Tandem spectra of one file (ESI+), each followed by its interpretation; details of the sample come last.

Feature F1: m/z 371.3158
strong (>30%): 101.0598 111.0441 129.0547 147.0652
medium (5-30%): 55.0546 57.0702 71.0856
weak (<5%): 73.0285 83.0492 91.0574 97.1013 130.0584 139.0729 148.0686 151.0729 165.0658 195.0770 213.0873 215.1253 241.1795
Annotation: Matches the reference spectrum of Di(2-ethylhexyl) adipate. Formula C22H42O4, ion [M+H]+, structure C(=O)(CCCCC(=O)OCC(CC)CCCC)OCC(CC)CCCC. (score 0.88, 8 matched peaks). Eluted at 31 s.
Annotated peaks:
- 55.0546 C4H7+
- 57.0702 C4H9+
- 71.0856 C5H11+
- 101.0598 C5H9O2+
- 111.0441 C6H7O2+
- 129.0547 C6H9O3+
- 147.0652 C6H11O4+
- 241.1795 C14H25O3+

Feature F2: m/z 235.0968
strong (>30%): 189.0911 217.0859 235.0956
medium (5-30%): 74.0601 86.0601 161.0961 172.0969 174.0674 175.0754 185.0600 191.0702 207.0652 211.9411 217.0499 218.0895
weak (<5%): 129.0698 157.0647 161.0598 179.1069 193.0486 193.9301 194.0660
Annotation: Ion C13H15O4+, likely [M+H]+ of C13H14O4; structure open. (p = 0.82). Eluted at 35 s.
Annotated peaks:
- 161.0961 C11H13O+
- 175.0754 C11H11O2+
- 185.0600 C12H9O2+
- 189.0911 C12H13O2+
- 191.0702 C11H11O3+
- 207.0652 C11H11O4+
- 217.0859 C13H13O3+
- 235.0956 precursor

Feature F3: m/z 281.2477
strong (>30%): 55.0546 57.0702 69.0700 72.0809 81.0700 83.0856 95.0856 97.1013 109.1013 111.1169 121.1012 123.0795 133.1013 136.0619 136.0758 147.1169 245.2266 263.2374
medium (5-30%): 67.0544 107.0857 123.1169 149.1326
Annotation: Composition C18H33O2+; not identified further. (p = 1.00). Eluted at 35 s.
Annotated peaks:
- 55.0546 C4H7+
- 57.0702 C4H9+
- 67.0544 C5H7+
- 69.0700 C5H9+
- 81.0700 C6H9+
- 83.0856 C6H11+
- 95.0856 C7H11+
- 97.1013 C7H13+
- 107.0857 C8H11+
- 109.1013 C8H13+
- 111.1169 C8H15+
- 123.0795 C8H11O+
- 123.1169 C9H15+
- 133.1013 C10H13+
- 147.1169 C11H15+
- 149.1326 C11H17+
- 245.2266 C18H29+
- 263.2374 C18H31O+

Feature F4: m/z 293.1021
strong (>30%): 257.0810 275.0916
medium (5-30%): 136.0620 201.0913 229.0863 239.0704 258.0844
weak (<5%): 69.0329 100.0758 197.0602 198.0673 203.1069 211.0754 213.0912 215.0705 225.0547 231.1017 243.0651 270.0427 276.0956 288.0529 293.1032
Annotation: Tentative: Altenuene (C15H16O6, [M+H]+), COc1cc(O)c2c(c1)C1=CC(O)C(O)CC1(C)OC2=O, or a close isomer. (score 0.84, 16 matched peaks). Eluted at 36 s.
Annotated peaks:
- 69.0329 C4H5O+
- 197.0602 C13H9O2+
- 201.0913 C13H13O2+
- 203.1069 C13H15O2+
- 211.0754 C14H11O2+
- 213.0912 C14H13O2+
- 215.0705 C13H11O3+
- 225.0547 C14H9O3+
- 229.0863 C14H13O3+
- 231.1017 C14H15O3+
- 239.0704 C15H11O3+
- 257.0810 C15H13O4+
- 275.0916 C15H15O5+
- 293.1032 precursor

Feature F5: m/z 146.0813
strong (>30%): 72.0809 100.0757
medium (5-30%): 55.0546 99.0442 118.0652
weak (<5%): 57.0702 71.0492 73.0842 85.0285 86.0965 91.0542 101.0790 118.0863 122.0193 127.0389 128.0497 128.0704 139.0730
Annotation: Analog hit: Gly-Val | CC(C)C(NC(=O)CN)C(=O)O | [M+H]+ | delta -29.0265 | -CH3N. Likely C6H11NO3, observed as [M+H]+. The scaffold is a hypothesis. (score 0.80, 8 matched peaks). Eluted at 40 s.
Annotated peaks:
- 55.0546 C4H7+
- 57.0702 C4H9+
- 72.0809 C4H10N+
- 85.0285 C4H5O2+
- 99.0442 C5H7O2+
- 100.0757 C5H10NO+
- 118.0863 C5H12NO2+
- 128.0704 C6H10NO2+

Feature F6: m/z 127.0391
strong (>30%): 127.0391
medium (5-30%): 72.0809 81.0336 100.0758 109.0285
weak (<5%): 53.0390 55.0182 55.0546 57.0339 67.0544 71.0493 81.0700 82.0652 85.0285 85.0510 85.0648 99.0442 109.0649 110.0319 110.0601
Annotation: Composition C6H7O3+; not identified further. (p = 0.92). Eluted at 44 s.
Annotated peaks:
- 53.0390 C4H5+
- 55.0182 C3H3O+
- 55.0546 C4H7+
- 57.0339 C3H5O+
- 71.0493 C4H7O+
- 81.0336 C5H5O+
- 85.0285 C4H5O2+
- 99.0442 C5H7O2+
- 109.0285 C6H5O2+
- 127.0391 precursor

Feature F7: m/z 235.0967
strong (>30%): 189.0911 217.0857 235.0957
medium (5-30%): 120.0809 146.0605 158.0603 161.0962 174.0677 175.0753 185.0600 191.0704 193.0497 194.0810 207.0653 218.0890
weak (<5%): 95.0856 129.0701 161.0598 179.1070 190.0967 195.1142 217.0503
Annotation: Ion C13H15O4+, likely [M+H]+ of C13H14O4; structure open. (p = 0.94). Eluted at 45 s.
Annotated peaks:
- 161.0962 C11H13O+
- 175.0753 C11H11O2+
- 185.0600 C12H9O2+
- 189.0911 C12H13O2+
- 191.0704 C11H11O3+
- 193.0497 C10H9O4+
- 207.0653 C11H11O4+
- 217.0857 C13H13O3+
- 235.0957 precursor

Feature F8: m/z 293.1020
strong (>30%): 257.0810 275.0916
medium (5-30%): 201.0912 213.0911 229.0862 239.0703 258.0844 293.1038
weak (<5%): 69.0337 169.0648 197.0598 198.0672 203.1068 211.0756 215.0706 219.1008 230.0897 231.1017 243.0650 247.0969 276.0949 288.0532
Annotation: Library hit: Altenuene; C15H16O6; [M+H]+; COc1cc(O)c2c(c1)C1=CC(O)C(O)CC1(C)OC2=O. A positional isomer or stereoisomer could give the same spectrum. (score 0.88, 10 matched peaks). Eluted at 47 s.
Annotated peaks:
- 69.0337 C4H5O+
- 203.1068 C13H15O2+
- 213.0911 C14H13O2+
- 219.1008 C13H15O3+
- 229.0862 C14H13O3+
- 231.1017 C14H15O3+
- 239.0703 C15H11O3+
- 247.0969 C14H15O4+
- 257.0810 C15H13O4+
- 275.0916 C15H15O5+
- 293.1038 precursor

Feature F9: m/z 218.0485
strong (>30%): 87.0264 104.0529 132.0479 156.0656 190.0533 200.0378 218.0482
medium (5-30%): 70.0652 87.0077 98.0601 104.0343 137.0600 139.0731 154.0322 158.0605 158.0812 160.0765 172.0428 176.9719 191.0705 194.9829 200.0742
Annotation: Best ion formula, uncertain: C8H12NO4S+. (p = 0.78). Eluted at 47 s.
Annotated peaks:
- 70.0652 C4H8N+
- 87.0077 C3H3O3+
- 87.0264 C4H7S+
- 98.0601 C5H8NO+
- 104.0343 C3H6NO3+
- 104.0529 C4H10NS+
- 132.0479 C5H10NOS+
- 137.0600 C8H9O2+
- 154.0322 C7H8NOS+
- 156.0656 C7H10NO3+
- 158.0812 C7H12NO3+
- 172.0428 C7H10NO2S+
- 190.0533 C7H12NO3S+
- 200.0378 C8H10NO3S+
- 218.0482 precursor

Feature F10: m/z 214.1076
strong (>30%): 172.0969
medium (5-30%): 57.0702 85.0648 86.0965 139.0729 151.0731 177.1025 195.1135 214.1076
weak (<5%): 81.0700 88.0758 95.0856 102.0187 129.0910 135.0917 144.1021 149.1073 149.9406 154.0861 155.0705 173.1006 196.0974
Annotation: Composition C10H16NO4+; not identified further. (p = 1.00). Eluted at 49 s.
Annotated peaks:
- 57.0702 C4H9+
- 85.0648 C5H9O+
- 86.0965 C5H12N+
- 172.0969 C8H14NO3+
- 214.1076 precursor

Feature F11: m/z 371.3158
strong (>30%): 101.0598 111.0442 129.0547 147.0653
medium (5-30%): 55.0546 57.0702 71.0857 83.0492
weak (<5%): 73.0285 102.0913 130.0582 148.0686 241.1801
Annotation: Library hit: Di(2-ethylhexyl) adipate; C22H42O4; [M+H]+; C(CCC(=O)OCC(CC)CCCC)CC(=O)OCC(CC)CCCC. Regioisomers cannot be ruled out by MS2. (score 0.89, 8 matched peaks). Eluted at 53 s.
Annotated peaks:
- 55.0546 C4H7+
- 57.0702 C4H9+
- 71.0857 C5H11+
- 101.0598 C5H9O2+
- 111.0442 C6H7O2+
- 129.0547 C6H9O3+
- 147.0653 C6H11O4+
- 241.1801 C14H25O3+

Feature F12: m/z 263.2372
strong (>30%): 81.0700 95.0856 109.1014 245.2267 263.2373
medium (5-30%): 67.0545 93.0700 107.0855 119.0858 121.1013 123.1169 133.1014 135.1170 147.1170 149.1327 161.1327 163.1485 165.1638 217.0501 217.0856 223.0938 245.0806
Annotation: Composition C18H31O+; not identified further. (p = 1.00). Eluted at 53 s.
Annotated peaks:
- 67.0545 C5H7+
- 81.0700 C6H9+
- 93.0700 C7H9+
- 95.0856 C7H11+
- 107.0855 C8H11+
- 109.1014 C8H13+
- 119.0858 C9H11+
- 123.1169 C9H15+
- 133.1014 C10H13+
- 135.1170 C10H15+
- 147.1170 C11H15+
- 149.1327 C11H17+
- 161.1327 C12H17+
- 163.1485 C12H19+
- 165.1638 C12H21+
- 245.2267 C18H29+
- 263.2373 precursor

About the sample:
Sample origin: Alternaria
MS platform: Q Exactive
Run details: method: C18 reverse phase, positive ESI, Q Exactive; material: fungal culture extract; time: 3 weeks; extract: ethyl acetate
Study: Chemical and Genetic Fungal Diversity
